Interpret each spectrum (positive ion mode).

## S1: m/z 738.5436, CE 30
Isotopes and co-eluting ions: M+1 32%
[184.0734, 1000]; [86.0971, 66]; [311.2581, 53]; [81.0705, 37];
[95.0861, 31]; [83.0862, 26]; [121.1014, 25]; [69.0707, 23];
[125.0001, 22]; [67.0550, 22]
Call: [M+H]+ of PC O-34:5, C42H76NO7P (rule-based lipid annotation). Eluted at 17.3 min.
Peak formulas, by exact mass: 311.2581 C19H35O3+; 184.0734 C5H15NO4P+; 86.0971 C5H12N+

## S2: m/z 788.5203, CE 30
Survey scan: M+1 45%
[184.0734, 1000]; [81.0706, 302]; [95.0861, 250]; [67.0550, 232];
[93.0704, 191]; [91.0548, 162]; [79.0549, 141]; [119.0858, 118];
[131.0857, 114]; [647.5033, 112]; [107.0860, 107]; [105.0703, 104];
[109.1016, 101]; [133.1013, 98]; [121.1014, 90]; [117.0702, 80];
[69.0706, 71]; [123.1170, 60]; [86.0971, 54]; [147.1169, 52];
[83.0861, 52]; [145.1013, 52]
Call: Ion formula C45H75NO8P+; adduct and structure open. Confidence 0.99. Eluted at 16.8 min.
Peak formulas, by exact mass: 647.5033 C43H67O4+; 184.0734 C5H15NO4P+; 147.1169 C11H15+; 145.1013 C11H13+; 133.1013 C10H13+; 131.0857 C10H11+; 123.1170 C9H15+; 121.1014 C9H13+; 119.0858 C9H11+; 117.0702 C9H9+; 109.1016 C8H13+; 107.0860 C8H11+; 105.0703 C8H9+; 95.0861 C7H11+; 93.0704 C7H9+; 91.0548 C7H7+; 86.0971 C5H12N+; 83.0861 C6H11+; 81.0706 C6H9+; 79.0549 C6H7+; 69.0706 C5H9+; 67.0550 C5H7+

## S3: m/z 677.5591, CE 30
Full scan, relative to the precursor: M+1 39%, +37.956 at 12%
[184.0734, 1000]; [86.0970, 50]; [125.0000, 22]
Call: sphingomyelin; SM 32:0;O2; C37H77N2O6P; [M+H]+. Eluted at 17.3 min.
Peak formulas, by exact mass: 184.0734 C5H15NO4P+; 86.0970 C5H12N+

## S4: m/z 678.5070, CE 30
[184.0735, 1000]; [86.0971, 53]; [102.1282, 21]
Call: [M+H]+ of PC 28:0, C36H72NO8P (rule-based lipid annotation). Eluted at 17.0 min.
Peak formulas, by exact mass: 184.0735 C5H15NO4P+; 86.0971 C5H12N+

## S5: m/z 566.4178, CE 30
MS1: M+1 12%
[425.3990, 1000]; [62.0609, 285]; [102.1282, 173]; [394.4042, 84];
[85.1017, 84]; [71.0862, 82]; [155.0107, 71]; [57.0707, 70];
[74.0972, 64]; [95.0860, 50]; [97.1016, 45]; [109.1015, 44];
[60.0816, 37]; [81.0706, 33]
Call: Fragments are those of a lysophosphatidylethanolamine. Mass fits LPE 24:0, C29H60NO7P, as [M+H]+. Eluted at 16.8 min.
Peak formulas, by exact mass: 425.3990 C27H53O3+; 394.4042 C26H52NO+; 155.0107 C3H8O5P+; 109.1015 C8H13+; 102.1282 C6H16N+; 97.1016 C7H13+; 95.0860 C7H11+; 85.1017 C6H13+; 74.0972 C4H12N+; 71.0862 C5H11+; 62.0609 C2H8NO+; 57.0707 C4H9+

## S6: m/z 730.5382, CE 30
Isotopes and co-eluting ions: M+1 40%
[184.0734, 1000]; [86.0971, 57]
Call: Ion formula C40H77NO8P+; adduct and structure open. Confidence 1.00. Eluted at 17.1 min.
Peak formulas, by exact mass: 184.0734 C5H15NO4P+; 86.0971 C5H12N+

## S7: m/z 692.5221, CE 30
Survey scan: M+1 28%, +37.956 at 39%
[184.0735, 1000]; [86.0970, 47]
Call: Lipid PC 29:0 (C37H74NO8P, [M+H]+); chains and positions are not fixed. Confidence 0.98. Eluted at 17.1 min.
Peak formulas, by exact mass: 184.0735 C5H15NO4P+; 86.0970 C5H12N+

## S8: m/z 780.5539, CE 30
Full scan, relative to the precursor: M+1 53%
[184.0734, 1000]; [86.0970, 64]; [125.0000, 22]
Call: Level 3: PC 36:5 | C44H78NO8P | [M+H]+. Eluted at 16.9 min.
Peak formulas, by exact mass: 184.0734 C5H15NO4P+; 86.0970 C5H12N+

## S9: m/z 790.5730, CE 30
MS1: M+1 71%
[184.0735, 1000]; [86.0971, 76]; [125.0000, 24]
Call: ether phosphatidylcholine; PC O-38:7; C46H80NO7P; [M+H]+. Only the total of carbons and double bonds is known. Eluted at 17.1 min.
Peak formulas, by exact mass: 184.0735 C5H15NO4P+; 86.0971 C5H12N+

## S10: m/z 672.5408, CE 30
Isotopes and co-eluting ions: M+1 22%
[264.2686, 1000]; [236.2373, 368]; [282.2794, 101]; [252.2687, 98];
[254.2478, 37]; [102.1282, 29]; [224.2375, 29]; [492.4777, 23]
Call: Lipid: HexCer 32:1;O2 (C38H73NO8, [M+H]+). Eluted at 17.1 min.
Peak formulas, by exact mass: 282.2794 C18H36NO+; 264.2686 C18H34N+; 252.2687 C17H34N+; 236.2373 C16H30N+

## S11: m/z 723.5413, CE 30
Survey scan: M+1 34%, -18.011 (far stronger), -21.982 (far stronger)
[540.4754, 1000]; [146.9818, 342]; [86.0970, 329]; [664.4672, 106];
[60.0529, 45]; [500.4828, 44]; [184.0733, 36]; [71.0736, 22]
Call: Lipid SM 34:2;O2 (C39H77N2O6P, [M+Na]+); chains and positions are not fixed. Confidence 0.99. Eluted at 16.8 min.
Peak formulas, by exact mass: 664.4672 C36H68NNaO6P+ (C3H9N lost); 540.4754 C34H63NNaO2+; 146.9818 C2H5NaO4P+; 86.0970 C5H12N+

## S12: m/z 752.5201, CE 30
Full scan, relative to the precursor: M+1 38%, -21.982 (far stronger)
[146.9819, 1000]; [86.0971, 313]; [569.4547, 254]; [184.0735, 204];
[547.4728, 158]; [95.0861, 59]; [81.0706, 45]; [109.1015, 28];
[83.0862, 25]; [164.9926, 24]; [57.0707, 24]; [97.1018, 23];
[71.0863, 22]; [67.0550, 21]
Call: Ion formula C40H76NNaO8P+; adduct and structure open. Class: Glycerophospholipids. Confidence 0.93. Eluted at 17.0 min.
Peak formulas, by exact mass: 547.4728 C35H63O4+; 146.9819 C2H5NaO4P+; 95.0861 C7H11+; 86.0971 C5H12N+; 81.0706 C6H9+

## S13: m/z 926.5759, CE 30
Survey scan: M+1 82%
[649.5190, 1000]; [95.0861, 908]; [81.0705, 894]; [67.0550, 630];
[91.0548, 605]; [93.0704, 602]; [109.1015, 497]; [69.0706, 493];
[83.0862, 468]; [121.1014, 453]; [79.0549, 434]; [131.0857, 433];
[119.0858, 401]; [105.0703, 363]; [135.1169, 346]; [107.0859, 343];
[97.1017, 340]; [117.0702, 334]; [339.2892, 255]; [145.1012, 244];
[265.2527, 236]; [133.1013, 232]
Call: PI 40:7, C49H81O13P, [M+NH4]+; phosphatidylinositol by its class-specific fragments. Eluted at 16.9 min.
Peak formulas, by exact mass: 339.2892 C21H39O3+; 265.2527 C18H33O+; 145.1012 C11H13+; 135.1169 C10H15+; 133.1013 C10H13+; 131.0857 C10H11+; 121.1014 C9H13+; 119.0858 C9H11+; 117.0702 C9H9+; 109.1015 C8H13+; 107.0859 C8H11+; 105.0703 C8H9+; 97.1017 C7H13+; 95.0861 C7H11+; 93.0704 C7H9+; 91.0548 C7H7+; 83.0862 C6H11+; 81.0705 C6H9+; 79.0549 C6H7+; 69.0706 C5H9+; 67.0550 C5H7+

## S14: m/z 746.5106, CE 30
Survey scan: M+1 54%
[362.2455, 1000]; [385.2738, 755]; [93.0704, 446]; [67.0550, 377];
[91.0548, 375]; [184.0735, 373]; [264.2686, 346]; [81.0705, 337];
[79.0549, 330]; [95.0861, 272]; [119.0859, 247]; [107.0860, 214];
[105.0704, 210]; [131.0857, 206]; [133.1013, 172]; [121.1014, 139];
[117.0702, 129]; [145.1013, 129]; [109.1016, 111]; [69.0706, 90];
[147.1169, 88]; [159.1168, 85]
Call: Ion formula C43H73NO7P+; adduct and structure open. Class: Glycerophospholipids. Confidence 0.90. Eluted at 17.1 min.
Peak formulas, by exact mass: 385.2738 C25H37O3+; 362.2455 C18H37NO4P+; 264.2686 C18H34N+; 184.0735 C5H15NO4P+; 159.1168 C12H15+; 147.1169 C11H15+; 145.1013 C11H13+; 133.1013 C10H13+; 131.0857 C10H11+; 121.1014 C9H13+; 119.0859 C9H11+; 117.0702 C9H9+; 109.1016 C8H13+; 107.0860 C8H11+; 105.0704 C8H9+; 95.0861 C7H11+; 93.0704 C7H9+; 91.0548 C7H7+; 81.0705 C6H9+; 79.0549 C6H7+; 69.0706 C5H9+; 67.0550 C5H7+

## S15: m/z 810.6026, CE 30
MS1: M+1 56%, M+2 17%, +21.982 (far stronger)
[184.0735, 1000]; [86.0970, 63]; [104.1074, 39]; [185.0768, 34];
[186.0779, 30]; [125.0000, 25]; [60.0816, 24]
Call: Fragments are those of a phosphatidylcholine. Mass fits PC 38:4, C46H84NO8P, as [M+H]+. Eluted at 17.3 min.
Peak formulas, by exact mass: 184.0735 C5H15NO4P+; 86.0970 C5H12N+

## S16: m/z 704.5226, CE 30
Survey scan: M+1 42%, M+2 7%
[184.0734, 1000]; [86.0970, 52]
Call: Lipid PC 30:1 (C38H74NO8P, [M+H]+); chains and positions are not fixed. Confidence 0.99. Eluted at 17.0 min.
Peak formulas, by exact mass: 184.0734 C5H15NO4P+; 86.0970 C5H12N+

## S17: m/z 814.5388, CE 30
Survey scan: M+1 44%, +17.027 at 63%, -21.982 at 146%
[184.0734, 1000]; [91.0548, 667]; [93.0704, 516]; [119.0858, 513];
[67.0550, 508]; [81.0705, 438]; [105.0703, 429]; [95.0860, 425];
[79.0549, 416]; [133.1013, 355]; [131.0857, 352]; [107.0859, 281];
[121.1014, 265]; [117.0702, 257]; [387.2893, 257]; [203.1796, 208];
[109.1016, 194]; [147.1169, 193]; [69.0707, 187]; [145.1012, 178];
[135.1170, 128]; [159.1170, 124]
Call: Ion formula C47H77NO8P+; adduct and structure open. Class: Glycerophospholipids. Confidence 0.98. Eluted at 16.9 min.
Peak formulas, by exact mass: 387.2893 C25H39O3+; 203.1796 C15H23+; 184.0734 C5H15NO4P+; 159.1170 C12H15+; 147.1169 C11H15+; 145.1012 C11H13+; 135.1170 C10H15+; 133.1013 C10H13+; 131.0857 C10H11+; 121.1014 C9H13+; 119.0858 C9H11+; 117.0702 C9H9+; 109.1016 C8H13+; 107.0859 C8H11+; 105.0703 C8H9+; 95.0860 C7H11+; 93.0704 C7H9+; 91.0548 C7H7+; 81.0705 C6H9+; 79.0549 C6H7+; 69.0707 C5H9+; 67.0550 C5H7+

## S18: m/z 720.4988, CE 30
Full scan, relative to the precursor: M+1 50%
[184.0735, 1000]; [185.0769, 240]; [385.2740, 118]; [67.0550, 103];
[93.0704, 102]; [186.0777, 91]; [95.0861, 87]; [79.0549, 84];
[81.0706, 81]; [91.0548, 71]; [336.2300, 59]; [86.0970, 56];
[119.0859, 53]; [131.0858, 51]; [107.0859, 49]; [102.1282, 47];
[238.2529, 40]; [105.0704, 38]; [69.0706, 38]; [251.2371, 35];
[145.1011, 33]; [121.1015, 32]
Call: Tentative composition C41H71NO7P+. Confidence 0.75. Eluted at 17.2 min.
Peak formulas, by exact mass: 385.2740 C25H37O3+; 336.2300 C16H35NO4P+; 238.2529 C16H32N+; 184.0735 C5H15NO4P+; 131.0858 C10H11+; 119.0859 C9H11+; 107.0859 C8H11+; 102.1282 C6H16N+; 95.0861 C7H11+; 93.0704 C7H9+; 91.0548 C7H7+; 86.0970 C5H12N+; 81.0706 C6H9+; 79.0549 C6H7+; 67.0550 C5H7+

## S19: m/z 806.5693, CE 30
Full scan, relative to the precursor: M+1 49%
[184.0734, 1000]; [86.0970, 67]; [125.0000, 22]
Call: Level 3: PC 38:6 | C46H80NO8P | [M+H]+. Eluted at 16.7 min.
Peak formulas, by exact mass: 184.0734 C5H15NO4P+; 86.0970 C5H12N+

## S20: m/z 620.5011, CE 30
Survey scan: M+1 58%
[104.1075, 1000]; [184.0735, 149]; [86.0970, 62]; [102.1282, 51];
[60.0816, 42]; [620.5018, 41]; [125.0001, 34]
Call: Lipid LPC O-26:1 (C34H70NO6P, [M+H]+); chains and positions are not fixed. Confidence 0.97. Eluted at 17.2 min.
Peak formulas, by exact mass: 620.5018 C34H71NO6P+ precursor; 184.0735 C5H15NO4P+; 104.1075 C5H14NO+; 102.1282 C6H16N+; 86.0970 C5H12N+; 60.0816 C3H10N+

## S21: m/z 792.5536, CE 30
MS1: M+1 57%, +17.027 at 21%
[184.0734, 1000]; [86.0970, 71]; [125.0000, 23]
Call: Ion formula C45H79NO8P+; adduct and structure open. Confidence 0.99. Eluted at 16.8 min.
Peak formulas, by exact mass: 184.0734 C5H15NO4P+; 86.0970 C5H12N+

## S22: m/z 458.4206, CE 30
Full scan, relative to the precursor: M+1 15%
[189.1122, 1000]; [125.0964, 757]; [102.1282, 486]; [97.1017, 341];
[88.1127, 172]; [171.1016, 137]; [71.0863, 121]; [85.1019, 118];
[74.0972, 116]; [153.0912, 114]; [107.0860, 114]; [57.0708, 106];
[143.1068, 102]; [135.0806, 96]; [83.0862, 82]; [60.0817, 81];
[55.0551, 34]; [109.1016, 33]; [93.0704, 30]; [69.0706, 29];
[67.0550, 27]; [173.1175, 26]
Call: Ion formula C27H56NO4+; adduct and structure open. Confidence 1.00. Eluted at 17.1 min.
Peak formulas, by exact mass: 189.1122 C9H17O4+; 171.1016 C9H15O3+; 153.0912 C9H13O2+; 143.1068 C8H15O2+; 135.0806 C9H11O+; 125.0964 C8H13O+; 107.0860 C8H11+; 97.1017 C7H13+; 85.1019 C6H13+; 83.0862 C6H11+; 71.0863 C5H11+; 57.0708 C4H9+

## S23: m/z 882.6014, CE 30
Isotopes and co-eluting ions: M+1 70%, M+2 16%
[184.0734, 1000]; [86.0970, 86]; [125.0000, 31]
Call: Ion C52H85NO8P+, likely [M+H]+ of C52H84NO8P; structure open. Confidence 0.96. Eluted at 17.2 min.
Peak formulas, by exact mass: 184.0734 C5H15NO4P+; 86.0970 C5H12N+

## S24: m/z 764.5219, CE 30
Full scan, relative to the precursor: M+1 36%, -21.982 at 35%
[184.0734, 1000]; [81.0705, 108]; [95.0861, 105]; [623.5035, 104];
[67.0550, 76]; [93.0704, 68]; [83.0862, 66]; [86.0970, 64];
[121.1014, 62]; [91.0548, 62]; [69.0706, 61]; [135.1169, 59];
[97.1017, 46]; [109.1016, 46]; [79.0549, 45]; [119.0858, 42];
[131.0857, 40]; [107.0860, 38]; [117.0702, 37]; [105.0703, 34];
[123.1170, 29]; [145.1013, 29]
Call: Tentative composition C43H75NO8P+. Another ion of the same compound would help confirm this. Confidence 0.56. Eluted at 17.1 min.
Peak formulas, by exact mass: 623.5035 C41H67O4+; 184.0734 C5H15NO4P+; 135.1169 C10H15+; 131.0857 C10H11+; 121.1014 C9H13+; 119.0858 C9H11+; 109.1016 C8H13+; 97.1017 C7H13+; 95.0861 C7H11+; 93.0704 C7H9+; 91.0548 C7H7+; 86.0970 C5H12N+; 83.0862 C6H11+; 81.0705 C6H9+; 79.0549 C6H7+; 69.0706 C5H9+; 67.0550 C5H7+

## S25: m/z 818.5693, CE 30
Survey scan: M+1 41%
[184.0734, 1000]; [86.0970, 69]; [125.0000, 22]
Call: Ion C47H81NO8P+, likely [M+H]+ of C47H80NO8P; structure open. Confidence 0.94. Eluted at 16.8 min.
Peak formulas, by exact mass: 184.0734 C5H15NO4P+; 86.0970 C5H12N+

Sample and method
Organism or sample type: Homo sapiens
Instrument: Thermo Q Exactive Orbitrap
Strain: MiaPaCa-2
Extract: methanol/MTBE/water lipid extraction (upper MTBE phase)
Material: pancreatic cancer cells
Sample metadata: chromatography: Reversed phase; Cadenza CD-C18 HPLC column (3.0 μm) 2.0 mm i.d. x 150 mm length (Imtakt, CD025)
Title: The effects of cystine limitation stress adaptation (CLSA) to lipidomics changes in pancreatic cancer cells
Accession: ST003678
